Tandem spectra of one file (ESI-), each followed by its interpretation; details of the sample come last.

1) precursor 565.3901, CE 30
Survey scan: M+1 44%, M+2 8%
269.2487:1 281.0817:1 284.0687:3[C16H12O5-•] 286.0841:1 299.0598:1 299.0922:21[C17H15O5-] 547.3806:1 565.3895:100[C36H53O5- (precursor)]
Which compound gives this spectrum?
Ion C36H53O5-, likely [M-H]- of C36H54O5; structure open. It comes off at 10.2 min.

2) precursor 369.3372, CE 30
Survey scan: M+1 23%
323.3317:61[C22H43O-] 351.3271:2 369.3371:100[C23H45O3- (precursor)]
Identity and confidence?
Composition C23H45O3-; not identified further. Likely class: Fatty Acyls. It comes off at 10.2 min.

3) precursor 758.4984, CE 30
89.0242:46[C3H5O3-] 101.0242:31[C4H5O3-] 119.0348:35[C4H7O4-] 152.9956:41[C3H6O5P-] 250.1811:21[C15H24NO2-] 255.2329:100[C16H31O2-] 279.2328:58[C18H31O2-] 281.2491:18[C18H33O2-] 295.2274:25[C18H31O3-] 391.2255:36[C19H36O6P-] 532.4727:56[C34H62NO3-] 550.4828:30[C34H64NO4-] 671.4653:19[C37H68O8P-] 712.5358:34
Identity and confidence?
Composition C40H73NO10P-; not identified further. Likely class: Glycerophospholipids. It comes off at 10.2 min.

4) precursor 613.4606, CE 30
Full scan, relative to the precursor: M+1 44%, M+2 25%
279.2322:22[C18H31O2-] 281.2480:90[C18H33O2-] 295.2277:100[C18H31O3-] 477.9066:16 486.5793:22
Identity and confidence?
Ion C36H66ClO5-, likely [M+Cl]- of C36H66O5; structure open. Likely class: Fatty Acyls. This ion alone may not settle the call. It comes off at 10.2 min.

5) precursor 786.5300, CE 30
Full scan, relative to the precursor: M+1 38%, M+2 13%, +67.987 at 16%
78.9586:7[O3P-] 152.9954:14[C3H6O5P-] 168.0426:5[C4H11NO4P-] 239.2015:96[C15H27O2-] 241.2172:12[C15H29O2-] 277.2170:20[C18H29O2-] 279.2328:100[C18H31O2-] 280.2356:12 281.2495:15[C18H33O2-] 282.2519:17 283.2542:6 418.2463:5 419.2480:5 726.5084:10[C40H73NO8P-]
Which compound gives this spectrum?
Fragments are those of a phosphatidylcholine. Mass fits PC 15:1_18:2, C41H76NO8P, as [M+HCOO]-. It comes off at 10.3 min.

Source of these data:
Source: Helicoverpa armigera
Acquired on: Thermo Fusion Tribrid Orbitrap
Sample: time: early response (0.5-6 h); material: whole larvae; treatment: artificial diet (control); method: negative mode; medium: artificial diet; chromatography: Reversed phase; ACQUITY UPLC HSS T3 (100 x 2.1mm,1.8um)
Dataset: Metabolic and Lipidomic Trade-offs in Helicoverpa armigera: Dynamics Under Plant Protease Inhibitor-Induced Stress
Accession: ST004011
